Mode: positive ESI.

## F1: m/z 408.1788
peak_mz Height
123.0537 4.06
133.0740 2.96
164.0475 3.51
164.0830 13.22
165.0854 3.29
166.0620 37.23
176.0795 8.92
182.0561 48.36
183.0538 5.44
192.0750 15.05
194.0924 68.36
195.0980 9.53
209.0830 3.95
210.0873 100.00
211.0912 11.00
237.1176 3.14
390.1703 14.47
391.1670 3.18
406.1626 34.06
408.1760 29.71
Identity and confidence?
Formula C17H22FN7O4 ([M+H]+), rings plus double bonds: 10. No structure assigned. tR 3.8 min.

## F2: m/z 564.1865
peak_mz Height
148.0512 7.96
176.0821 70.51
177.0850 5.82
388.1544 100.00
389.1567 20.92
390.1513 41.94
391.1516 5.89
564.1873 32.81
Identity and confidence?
C25H31ClN5O8+; most likely C25H30ClN5O8 as [M+H]+. No structure assigned. Class: Diazinanes. tR 3.1 min.
Possible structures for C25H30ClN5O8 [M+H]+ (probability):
  O=C(O)C1OC(Oc2ccc(N3CCN(CCCn4nc5ccccn5c4=O)CC3)cc2Cl)C(O)C(O)C1O (in silico): 21%
  not listed: 79%

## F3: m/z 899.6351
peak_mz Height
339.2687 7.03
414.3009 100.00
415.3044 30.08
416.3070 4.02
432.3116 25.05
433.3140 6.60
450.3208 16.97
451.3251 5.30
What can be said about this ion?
Fragment formulas: 450.3208 C26H44NO5+, 432.3116 C26H42NO4+, 414.3009 C26H40NO3+. Ion formula C52H87N2O10+; adduct and structure open. tR 5.9 min.
Possible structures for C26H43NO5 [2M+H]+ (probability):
  Glycoursodeoxycholic acid, CC(CCC(=O)NCC(=O)O)C1CCC2C3C(O)CC4CC(O)CCC4(C)C3CCC12C: 30%
  glycodeoxycholic acid, CC(CCC(=O)NCC(=O)O)C1CCC2C3CCC4CC(O)CCC4(C)C3CC(O)C12C: 6%
  Glycohyodeoxycholic acid, CC(CCC(=O)NCC(=O)O)C1CCC2C3CC(O)C4CC(O)CCC4(C)C3CCC12C: 5%
  not listed: 59%

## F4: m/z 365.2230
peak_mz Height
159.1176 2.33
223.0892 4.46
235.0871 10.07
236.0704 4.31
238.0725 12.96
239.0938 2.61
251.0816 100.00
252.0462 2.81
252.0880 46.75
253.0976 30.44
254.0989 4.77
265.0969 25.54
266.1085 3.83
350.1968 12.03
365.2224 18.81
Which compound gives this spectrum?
Fragment formulas: 265.0969 C16H13N2O2+, 253.0976 C15H13N2O2+, 251.0816 C15H11N2O2+. C23H29N2O2+; most likely C23H28N2O2 as [M+H]+. No structure assigned. Class: Anthracenes. tR 9.0 min.
Possible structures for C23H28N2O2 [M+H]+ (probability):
  1-(methylamino)-4-(octylamino)anthracene-9,10-dione, CCCCCCCCNc1ccc(NC)c2c1C(=O)c1ccccc1C2=O: 47%
  1-(2-ethylhexylamino)-4-(methylamino)anthracene-9,10-dione, CCCCC(CC)CNc1ccc(NC)c2c1C(=O)c1ccccc1C2=O: 18%
  not listed: 35%

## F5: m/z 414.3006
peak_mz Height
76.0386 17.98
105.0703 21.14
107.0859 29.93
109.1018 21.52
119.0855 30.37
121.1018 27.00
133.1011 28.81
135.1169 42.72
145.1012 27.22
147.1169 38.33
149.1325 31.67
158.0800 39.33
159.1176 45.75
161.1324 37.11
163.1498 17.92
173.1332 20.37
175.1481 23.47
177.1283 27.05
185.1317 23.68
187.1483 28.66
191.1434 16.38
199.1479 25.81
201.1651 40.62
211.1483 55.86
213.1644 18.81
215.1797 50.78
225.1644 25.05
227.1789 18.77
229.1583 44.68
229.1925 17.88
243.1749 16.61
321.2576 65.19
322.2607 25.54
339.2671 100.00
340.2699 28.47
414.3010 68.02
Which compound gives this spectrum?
Fragments: 339.2671 C24H35O+, 321.2576 C24H33+, 215.1797 C16H23+, 211.1483 C16H19+. Ion formula C26H40NO3+; adduct and structure open. Class: Steroids and steroid derivatives. May be an in-source fragment. tR 5.9 min.

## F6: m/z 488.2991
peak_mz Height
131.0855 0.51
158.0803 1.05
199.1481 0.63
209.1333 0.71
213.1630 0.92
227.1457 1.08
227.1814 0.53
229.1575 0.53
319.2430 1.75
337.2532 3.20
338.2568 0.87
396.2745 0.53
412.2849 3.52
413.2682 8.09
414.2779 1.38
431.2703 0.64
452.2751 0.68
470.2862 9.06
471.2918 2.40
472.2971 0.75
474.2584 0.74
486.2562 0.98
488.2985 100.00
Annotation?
The precursor loses H2O (water) to 470.2862. Level 3: C26H43NO6 | [M+Na]+ | glycocholic acid or isomer | CC(CCC(=O)NCC(=O)O)C1CCC2C3C(O)CC4CC(O)CCC4(C)C3CC(O)C12C. (Lipids and lipid-like molecules / Steroids and steroid derivatives). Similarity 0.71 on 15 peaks. tR 5.3 min.

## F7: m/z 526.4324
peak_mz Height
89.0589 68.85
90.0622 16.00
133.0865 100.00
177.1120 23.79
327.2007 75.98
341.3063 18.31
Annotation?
C27H60NO8+; most likely C27H56O8 as [M+NH4]+. No structure assigned. Class: Organooxygen compounds. tR 8.1 min.
Possible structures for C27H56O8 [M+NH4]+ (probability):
  CCCCCCCCCCCCCOCCOCCOCCOCCOCCOCCOCCO: 19%
  CCCCCCCCCCCC(C)OCCOCCOCCOCCOCCOCCOCCO (in silico): 10%
  not listed: 71%

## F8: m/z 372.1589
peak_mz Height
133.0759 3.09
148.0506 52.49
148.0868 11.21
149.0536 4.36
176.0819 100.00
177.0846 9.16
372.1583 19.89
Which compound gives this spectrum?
Fragments: 176.0819 C9H10N3O+, 148.0506 C7H6N3O+. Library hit: Trazodone; C19H22ClN5O; [M+H]+; O=c1n(CCCN2CCN(c3cccc(Cl)c3)CC2)nc2ccccn12. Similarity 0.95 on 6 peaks. tR 4.3 min.

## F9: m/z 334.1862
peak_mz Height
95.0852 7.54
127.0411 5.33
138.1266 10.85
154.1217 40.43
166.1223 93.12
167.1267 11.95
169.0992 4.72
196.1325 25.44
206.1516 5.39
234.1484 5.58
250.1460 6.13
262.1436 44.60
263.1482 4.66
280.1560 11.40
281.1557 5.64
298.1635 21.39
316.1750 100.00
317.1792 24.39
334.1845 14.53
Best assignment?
Peaks explained: 316.1750 C15H26NO6+, 262.1436 C15H20NO3+, 166.1223 C10H16NO+, 154.1217 C9H16NO+. C15H28NO7+; most likely C15H27NO7 as [M+H]+. No structure assigned. tR 1.4 min.

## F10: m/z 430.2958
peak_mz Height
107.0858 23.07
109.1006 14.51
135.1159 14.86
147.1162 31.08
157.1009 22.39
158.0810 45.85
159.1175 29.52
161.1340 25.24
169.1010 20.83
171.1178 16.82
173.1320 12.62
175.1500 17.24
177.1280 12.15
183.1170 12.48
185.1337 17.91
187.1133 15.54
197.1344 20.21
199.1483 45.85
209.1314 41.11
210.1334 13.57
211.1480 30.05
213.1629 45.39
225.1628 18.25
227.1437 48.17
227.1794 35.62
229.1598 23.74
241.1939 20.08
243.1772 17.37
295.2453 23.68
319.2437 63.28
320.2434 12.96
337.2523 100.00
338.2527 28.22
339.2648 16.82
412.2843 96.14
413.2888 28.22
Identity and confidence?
Fragments: 412.2843 C26H38NO3+, 337.2523 C24H33O+, 227.1437 C16H19O+. C26H43NO6, seen as [M+H-2H2O]+. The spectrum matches glycocholic acid, CC(CCC(=O)NCC(=O)O)C1CCC2C3C(O)CC4CC(O)CCC4(C)C3CC(O)C12C (MSI level 2). Belongs to Lipids and lipid-like molecules > Steroids and steroid derivatives. tR 5.3 min.

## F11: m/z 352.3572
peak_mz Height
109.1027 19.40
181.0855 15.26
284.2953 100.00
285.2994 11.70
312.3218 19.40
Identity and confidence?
Ion formula C23H46NO+; adduct and structure open. tR 10.0 min.

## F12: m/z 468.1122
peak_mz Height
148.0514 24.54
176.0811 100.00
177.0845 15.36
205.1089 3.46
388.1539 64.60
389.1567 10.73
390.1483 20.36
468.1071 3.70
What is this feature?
C19H23ClN5O5S+; most likely C19H22ClN5O5S as [M+H]+. No structure assigned. Class: Diazinanes. tR 3.4 min.
Possible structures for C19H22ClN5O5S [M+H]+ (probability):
  O=c1n(CCCN2CCN(c3ccc(OS(=O)(=O)O)c(Cl)c3)CC2)nc2ccccn12 (in silico): 14%
  O=c1n(CCCN2CCN(c3ccc(Cl)c(OS(=O)(=O)O)c3)CC2)nc2ccccn12 (in silico): 8%
  not listed: 78%

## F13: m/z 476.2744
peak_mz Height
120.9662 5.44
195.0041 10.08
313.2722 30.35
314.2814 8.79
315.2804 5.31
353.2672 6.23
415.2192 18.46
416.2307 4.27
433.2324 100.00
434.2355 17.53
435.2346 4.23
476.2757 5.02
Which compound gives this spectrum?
Assigned ions: 433.2324 C19H39NaO7P+, 353.2672 C19H38NaO4+. Lipid LPE 16:0 (C21H44NO7P, [M+Na]+), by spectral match. The spectrum gives chain length, not branching or attachment site. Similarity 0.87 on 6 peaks. tR 6.9 min.

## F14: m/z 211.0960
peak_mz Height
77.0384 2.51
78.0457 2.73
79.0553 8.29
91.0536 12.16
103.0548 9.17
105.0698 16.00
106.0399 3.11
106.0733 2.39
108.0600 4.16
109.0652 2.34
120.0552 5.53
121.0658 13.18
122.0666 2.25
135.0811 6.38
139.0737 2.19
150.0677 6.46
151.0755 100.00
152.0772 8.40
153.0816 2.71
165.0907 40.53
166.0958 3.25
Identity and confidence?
Peaks explained: 165.0907 C10H13O2+, 151.0755 C9H11O2+, 121.0658 C8H9O+, 105.0698 C8H9+. C11H15O4+; most likely C11H14O4 as [M+H]+. No structure assigned. Class: Phenylpropanoic acids. tR 4.6 min.
Possible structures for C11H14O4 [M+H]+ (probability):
  3-(3,5-dimethoxyphenyl)propanoic acid, COc1cc(CCC(=O)O)cc(OC)c1: 26%
  COc1ccc(CCC(=O)O)cc1OC: 8%
  not listed: 66%

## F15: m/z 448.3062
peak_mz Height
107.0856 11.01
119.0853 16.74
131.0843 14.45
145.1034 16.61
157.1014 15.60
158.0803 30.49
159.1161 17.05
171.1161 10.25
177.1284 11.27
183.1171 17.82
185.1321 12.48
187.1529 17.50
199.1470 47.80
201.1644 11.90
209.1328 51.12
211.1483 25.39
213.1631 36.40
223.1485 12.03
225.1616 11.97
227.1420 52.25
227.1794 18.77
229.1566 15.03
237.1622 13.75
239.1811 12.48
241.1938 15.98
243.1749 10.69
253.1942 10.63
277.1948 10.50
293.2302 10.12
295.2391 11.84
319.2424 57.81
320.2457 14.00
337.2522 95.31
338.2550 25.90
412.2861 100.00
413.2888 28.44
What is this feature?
The precursor loses H4O2 (two waters) to 412.2861. C26H43NO6, seen as [M+H-H2O]+. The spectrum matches glycocholic acid, CC(CCC(=O)NCC(=O)O)C1CCC2C3C(O)CC4CC(O)CCC4(C)C3CC(O)C12C (MSI level 2). Belongs to Lipids and lipid-like molecules / Steroids and steroid derivatives. tR 5.3 min.

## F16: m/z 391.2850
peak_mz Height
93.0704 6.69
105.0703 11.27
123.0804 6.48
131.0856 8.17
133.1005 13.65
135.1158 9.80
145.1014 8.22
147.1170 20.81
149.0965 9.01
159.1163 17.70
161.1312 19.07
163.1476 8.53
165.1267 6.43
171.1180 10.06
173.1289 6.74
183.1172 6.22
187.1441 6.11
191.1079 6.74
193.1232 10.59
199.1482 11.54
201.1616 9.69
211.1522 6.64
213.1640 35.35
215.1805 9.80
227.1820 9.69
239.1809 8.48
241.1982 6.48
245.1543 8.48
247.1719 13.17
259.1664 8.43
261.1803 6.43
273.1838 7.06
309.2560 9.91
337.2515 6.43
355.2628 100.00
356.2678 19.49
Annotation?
Main product ions: 355.2628 C24H35O2+, 213.1640 C16H21+, 159.1163 C12H15+, 147.1170 C11H15+. cholic acid, CC(CCC(=O)O)C1CCC2C3C(O)CC4CC(O)CCC4(C)C3CC(O)C12C or a close isomer (C24H40O5, [M+H-H2O]+). Class: Steroids and steroid derivatives. tR 5.7 min.
Possible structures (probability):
  3alpha,12alpha-Dihydroxy-5beta-chol-8-en-24-oic Acid, CC(CCC(=O)O)C1CCC2C3=C(CC(O)C21C)C1(C)CCC(O)CC1CC3 as [M+H]+: 16%
  cholic acid, CC(CCC(=O)O)C1CCC2C3C(O)CC4CC(O)CCC4(C)C3CC(O)C12C as [M+H-H2O]+: 10%
  avicholic acid, CC(CCC(=O)O)C1C(O)CC2C3C(O)CC4CC(O)CCC4(C)C3CCC21C as [M+H-H2O]+: 3%
  not listed: 71%

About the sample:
Species: Homo sapiens
Acquired on: maXis
Sample metadata: mdd onset: Before HIV; material: blood plasma; clinical group: HIV+, Current MDD
Project: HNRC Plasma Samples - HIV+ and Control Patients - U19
